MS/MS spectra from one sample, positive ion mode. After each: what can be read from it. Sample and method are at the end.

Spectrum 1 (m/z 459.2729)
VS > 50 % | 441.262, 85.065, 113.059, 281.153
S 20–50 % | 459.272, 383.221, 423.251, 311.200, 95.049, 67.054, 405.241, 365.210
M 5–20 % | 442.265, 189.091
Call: The ion is C27H39O6+. It comes off at 317 s.
Peaks: 459.272 C27H39O6+ (precursor) | 441.262 C27H37O5+ (loss of H2O) | 423.251 C27H35O4+ (loss of 2 H2O) | 405.241 C27H33O3+ (loss of 3 H2O) | 383.221 C24H31O4+ (loss of C3H8O2) | 365.210 C24H29O3+ (loss of C3H10O3) | 311.200 C21H27O2+ | 281.153 C19H21O2+ | 189.091 C12H13O2+ | 113.059 C6H9O2+ | 95.049 C6H7O+ | 85.065 C5H9O+ | 67.054 C5H7+

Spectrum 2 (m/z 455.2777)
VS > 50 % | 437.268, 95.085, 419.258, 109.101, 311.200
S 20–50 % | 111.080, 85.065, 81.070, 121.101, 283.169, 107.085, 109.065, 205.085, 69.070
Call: The ion is C28H39O5+. It comes off at 317 s.
Peaks: 437.268 C28H37O4+ (loss of H2O) | 419.258 C28H35O3+ (loss of 2 H2O) | 311.200 C21H27O2+ | 283.169 C19H23O2+ | 205.085 C12H13O3+ | 111.080 C7H11O+ | 109.101 C8H13+ | 109.065 C7H9O+ | 107.085 C8H11+ | 95.085 C7H11+ | 85.065 C5H9O+ | 81.070 C6H9+ | 69.070 C5H9+

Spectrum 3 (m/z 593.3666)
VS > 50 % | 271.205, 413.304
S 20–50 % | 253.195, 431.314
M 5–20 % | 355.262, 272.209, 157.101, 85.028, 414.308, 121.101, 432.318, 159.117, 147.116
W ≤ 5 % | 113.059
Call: Ion C33H53O9+, likely [M+H]+ of C33H52O9; structure open. Class: Steroids and steroid derivatives. It comes off at 313 s.
Peaks: 431.314 C27H43O4+ | 413.304 C27H41O3+ | 355.262 C24H35O2+ | 271.205 C19H27O+ | 253.195 C19H25+ | 159.117 C12H15+ | 157.101 C12H13+ | 147.116 C11H15+ | 113.059 C6H9O2+ | 85.028 C4H5O2+

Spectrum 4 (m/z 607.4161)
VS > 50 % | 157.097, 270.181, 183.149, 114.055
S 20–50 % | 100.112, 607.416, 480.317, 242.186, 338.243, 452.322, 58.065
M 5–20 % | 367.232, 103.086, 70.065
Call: Ion C31H55N6O6+, likely [M+H]+ of C31H54N6O6; structure open. It comes off at 315 s.
Peaks: 607.416 C31H55N6O6+ (precursor) | 480.317 C24H42N5O5+ | 452.322 C23H42N5O4+ | 367.232 C18H31N4O4+ | 338.243 C18H32N3O3+ | 270.181 C13H24N3O3+ | 242.186 C12H24N3O2+ | 183.149 C10H19N2O+ | 157.097 C7H13N2O2+ | 114.055 C5H8NO2+ | 103.086 C4H11N2O+ | 100.112 C6H14N+ | 70.065 C4H8N+ | 58.065 C3H8N+

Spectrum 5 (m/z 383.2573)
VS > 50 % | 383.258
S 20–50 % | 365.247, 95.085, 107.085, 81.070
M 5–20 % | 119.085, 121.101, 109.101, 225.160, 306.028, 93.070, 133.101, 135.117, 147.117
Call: Best ion formula, uncertain: C25H35O3+. It comes off at 315 s.
Peaks: 383.258 C25H35O3+ (precursor) | 365.247 C25H33O2+ (loss of H2O) | 147.117 C11H15+ | 135.117 C10H15+ | 133.101 C10H13+ | 119.085 C9H11+ | 109.101 C8H13+ | 107.085 C8H11+ | 95.085 C7H11+ | 93.070 C7H9+ | 81.070 C6H9+

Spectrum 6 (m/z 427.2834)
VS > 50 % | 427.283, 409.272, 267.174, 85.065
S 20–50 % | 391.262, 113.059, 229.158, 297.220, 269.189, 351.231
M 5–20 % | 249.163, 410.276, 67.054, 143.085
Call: The ion is C27H39O4+. Class: Steroids and steroid derivatives. It comes off at 312 s.
Peaks: 427.283 C27H39O4+ (precursor) | 409.272 C27H37O3+ (loss of H2O) | 391.262 C27H35O2+ (loss of 2 H2O) | 351.231 C24H31O2+ (loss of C3H8O2) | 297.220 C21H29O+ | 269.189 C19H25O+ | 267.174 C19H23O+ | 249.163 C19H21+ | 229.158 C16H21O+ | 143.085 C11H11+ | 113.059 C6H9O2+ | 85.065 C5H9O+ | 67.054 C5H7+

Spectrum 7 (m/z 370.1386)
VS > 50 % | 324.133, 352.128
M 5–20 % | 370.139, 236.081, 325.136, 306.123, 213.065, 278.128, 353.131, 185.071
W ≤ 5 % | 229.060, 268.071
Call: Ion C19H20N3O5+, likely [M+H]+ of C19H19N3O5; structure open. It comes off at 314 s.
Peaks: 370.139 C19H20N3O5+ (precursor) | 352.128 C19H18N3O4+ (loss of H2O) | 324.133 C18H18N3O3+ (loss of CH2O2) | 306.123 C18H16N3O2+ (loss of CH2O2 + H2O) | 278.128 C17H16N3O+ (loss of C2H4O4) | 236.081 C14H10N3O+ | 229.060 C12H9N2O3+ | 213.065 C12H9N2O2+ | 185.071 C11H9N2O+

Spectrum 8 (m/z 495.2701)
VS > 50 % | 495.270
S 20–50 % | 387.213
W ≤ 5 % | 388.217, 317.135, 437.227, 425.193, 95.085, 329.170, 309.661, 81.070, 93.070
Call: Ion C28H40NaO6+, likely [M+Na]+ of C28H40O6; structure open. It comes off at 314 s.
Peaks: 495.270 C28H40NaO6+ (precursor) | 425.193 C23H30NaO6+ (loss of C5H10) | 387.213 C21H32NaO5+ | 317.135 C16H22NaO5+

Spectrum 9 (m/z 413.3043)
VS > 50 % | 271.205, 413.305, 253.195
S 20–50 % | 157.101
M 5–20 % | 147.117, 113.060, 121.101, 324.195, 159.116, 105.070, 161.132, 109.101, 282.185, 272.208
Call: The ion is C27H41O3+. Class: Steroids and steroid derivatives. It comes off at 314 s.
Peaks: 413.305 C27H41O3+ (precursor) | 271.205 C19H27O+ | 253.195 C19H25+ | 161.132 C12H17+ | 159.116 C12H15+ | 157.101 C12H13+ | 147.117 C11H15+ | 113.060 C6H9O2+ | 109.101 C8H13+ | 105.070 C8H9+

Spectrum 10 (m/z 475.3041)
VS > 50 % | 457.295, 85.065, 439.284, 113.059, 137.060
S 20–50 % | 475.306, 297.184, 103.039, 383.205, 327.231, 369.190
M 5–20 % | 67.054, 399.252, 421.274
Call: The ion is C28H43O6+. It comes off at 318 s.
Peaks: 475.306 C28H43O6+ (precursor) | 457.295 C28H41O5+ (loss of H2O) | 439.284 C28H39O4+ (loss of 2 H2O) | 421.274 C28H37O3+ (loss of 3 H2O) | 399.252 C25H35O4+ (loss of C3H8O2) | 327.231 C22H31O2+ | 297.184 C20H25O2+ | 137.060 C8H9O2+ | 113.059 C6H9O2+ | 103.039 C4H7O3+ | 85.065 C5H9O+ | 67.054 C5H7+

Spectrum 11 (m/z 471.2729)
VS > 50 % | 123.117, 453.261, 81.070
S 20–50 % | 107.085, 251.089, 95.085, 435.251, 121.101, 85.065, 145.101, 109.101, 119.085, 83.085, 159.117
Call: The ion is C28H39O6+. It comes off at 312 s.
Peaks: 453.261 C28H37O5+ (loss of H2O) | 435.251 C28H35O4+ (loss of 2 H2O) | 159.117 C12H15+ | 145.101 C11H13+ | 123.117 C9H15+ | 119.085 C9H11+ | 109.101 C8H13+ | 107.085 C8H11+ | 95.085 C7H11+ | 85.065 C5H9O+ | 83.085 C6H11+ | 81.070 C6H9+

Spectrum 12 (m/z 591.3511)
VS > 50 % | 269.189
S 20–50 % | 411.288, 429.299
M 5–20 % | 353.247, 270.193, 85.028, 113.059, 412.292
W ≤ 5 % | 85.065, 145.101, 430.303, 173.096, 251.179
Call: Ion C33H51O9+, likely [M+H]+ of C33H50O9; structure open. Class: Steroids and steroid derivatives. It comes off at 316 s.
Peaks: 429.299 C27H41O4+ | 411.288 C27H39O3+ | 353.247 C24H33O2+ | 269.189 C19H25O+ | 145.101 C11H13+ | 113.059 C6H9O2+ | 85.065 C5H9O+ | 85.028 C4H5O2+

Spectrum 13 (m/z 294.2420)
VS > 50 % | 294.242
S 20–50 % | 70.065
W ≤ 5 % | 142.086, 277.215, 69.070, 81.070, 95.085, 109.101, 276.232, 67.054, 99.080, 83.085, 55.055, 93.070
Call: The ion is C18H32NO2+. It comes off at 311 s.
Peaks: 294.242 C18H32NO2+ (precursor) | 277.215 C18H29O2+ (loss of NH3) | 276.232 C18H30NO+ (loss of H2O) | 109.101 C8H13+ | 95.085 C7H11+ | 81.070 C6H9+ | 69.070 C5H9+ | 67.054 C5H7+

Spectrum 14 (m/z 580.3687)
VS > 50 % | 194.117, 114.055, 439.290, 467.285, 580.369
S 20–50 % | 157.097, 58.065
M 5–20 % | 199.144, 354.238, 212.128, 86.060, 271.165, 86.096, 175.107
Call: Level 2: destruxin B2 | C29H49N5O7 | [M+H]+ | CC(C)CC1OC(=O)CCNC(=O)C(C)N(C)C(=O)C(C(C)C)N(C)C(=O)C(C(C)C)NC(=O)C2CCCN2C1=O A positional isomer or stereoisomer could give the same spectrum. It comes off at 316 s.
Peaks: 580.369 C29H50N5O7+ (precursor) | 467.285 C23H39N4O6+ | 439.290 C22H39N4O5+ | 354.238 C18H32N3O4+ | 271.165 C13H23N2O4+ | 212.128 C11H18NO3+ | 199.144 C10H19N2O2+ | 194.117 C11H16NO2+ | 175.107 C7H15N2O3+ | 157.097 C7H13N2O2+ | 114.055 C5H8NO2+ | 86.096 C5H12N+ | 86.060 C4H8NO+ | 58.065 C3H8N+

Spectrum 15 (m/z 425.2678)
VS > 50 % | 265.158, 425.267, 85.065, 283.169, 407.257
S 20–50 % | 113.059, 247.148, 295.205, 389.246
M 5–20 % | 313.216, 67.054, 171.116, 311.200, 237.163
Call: Best ion formula, uncertain: C27H37O4+. It comes off at 313 s.
Peaks: 425.267 C27H37O4+ (precursor) | 407.257 C27H35O3+ (loss of H2O) | 389.246 C27H33O2+ (loss of 2 H2O) | 313.216 C21H29O2+ | 311.200 C21H27O2+ | 295.205 C21H27O+ | 283.169 C19H23O2+ | 265.158 C19H21O+ | 247.148 C19H19+ | 237.163 C18H21+ | 171.116 C13H15+ | 113.059 C6H9O2+ | 85.065 C5H9O+ | 67.054 C5H7+

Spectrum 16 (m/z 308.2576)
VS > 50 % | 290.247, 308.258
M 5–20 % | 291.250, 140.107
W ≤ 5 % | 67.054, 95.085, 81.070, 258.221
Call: Ion C19H34NO2+, likely [M+H]+ of C19H33NO2; structure open. It comes off at 319 s.
Peaks: 308.258 C19H34NO2+ (precursor) | 290.247 C19H32NO+ (loss of H2O) | 140.107 C8H14NO+
Ranked candidates for C19H33NO2 [M+H]+: Pumiliotoxin A, CCC(O)C(C)=CCC(C)C=C1CN2CCCC2C(C)(O)C1, p=0.13 | CCC=C(C)C(O)CC(C)C=C1CN2CCCC2C(C)(O)C1, p=0.04 | other, p=0.83

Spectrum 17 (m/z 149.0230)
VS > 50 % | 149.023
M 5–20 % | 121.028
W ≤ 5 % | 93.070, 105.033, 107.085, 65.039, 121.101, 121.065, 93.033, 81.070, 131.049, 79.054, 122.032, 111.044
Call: The ion is C8H5O3+. It comes off at 311 s.
Peaks: 149.023 C8H5O3+ (precursor) | 121.028 C7H5O2+ (loss of CO) | 105.033 C7H5O+ (loss of CO2) | 93.033 C6H5O+ (loss of C2O2) | 65.039 C5H5+ (loss of C3O3)

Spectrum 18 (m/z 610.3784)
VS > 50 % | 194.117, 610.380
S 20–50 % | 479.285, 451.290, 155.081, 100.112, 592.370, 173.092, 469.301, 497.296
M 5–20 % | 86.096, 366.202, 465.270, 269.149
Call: Ion C30H52N5O8+, likely [M+H]+ of C30H51N5O8; structure open. It comes off at 308 s.
Peaks: 610.380 C30H52N5O8+ (precursor) | 592.370 C30H50N5O7+ (loss of H2O) | 497.296 C24H41N4O7+ | 479.285 C24H39N4O6+ | 469.301 C23H41N4O6+ | 465.270 C23H37N4O6+ | 451.290 C23H39N4O5+ | 366.202 C18H28N3O5+ | 269.149 C13H21N2O4+ | 194.117 C11H16NO2+ | 173.092 C7H13N2O3+ | 155.081 C7H11N2O2+ | 100.112 C6H14N+ | 86.096 C5H12N+

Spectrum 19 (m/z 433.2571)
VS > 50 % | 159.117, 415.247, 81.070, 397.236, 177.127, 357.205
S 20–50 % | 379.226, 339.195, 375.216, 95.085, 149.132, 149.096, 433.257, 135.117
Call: The ion is C25H37O6+. It comes off at 316 s.
Peaks: 433.257 C25H37O6+ (precursor) | 415.247 C25H35O5+ (loss of H2O) | 397.236 C25H33O4+ (loss of 2 H2O) | 379.226 C25H31O3+ (loss of 3 H2O) | 375.216 C22H31O5+ (loss of C3H6O) | 357.205 C22H29O4+ (loss of C3H8O2) | 339.195 C22H27O3+ (loss of C3H10O3) | 177.127 C12H17O+ | 159.117 C12H15+ | 149.132 C11H17+ | 149.096 C10H13O+ | 135.117 C10H15+ | 95.085 C7H11+ | 81.070 C6H9+

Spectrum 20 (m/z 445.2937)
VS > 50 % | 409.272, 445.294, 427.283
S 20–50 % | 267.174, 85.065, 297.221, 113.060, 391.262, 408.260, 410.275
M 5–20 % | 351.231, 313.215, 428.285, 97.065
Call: The ion is C27H41O5+. It comes off at 318 s.
Peaks: 445.294 C27H41O5+ (precursor) | 427.283 C27H39O4+ (loss of H2O) | 409.272 C27H37O3+ (loss of 2 H2O) | 391.262 C27H35O2+ (loss of 3 H2O) | 351.231 C24H31O2+ (loss of C3H10O3) | 313.215 C21H29O2+ | 297.221 C21H29O+ | 267.174 C19H23O+ | 113.060 C6H9O2+ | 97.065 C6H9O+ | 85.065 C5H9O+

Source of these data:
Organism: Alternaria
Acquired on: Q Exactive
Time: 3 weeks
Material: fungal culture extract
Method: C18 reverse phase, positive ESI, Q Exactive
Extract: ethyl acetate
Dataset: Chemical and Genetic Fungal Diversity
Tags: LCMS, ALTERNARIA
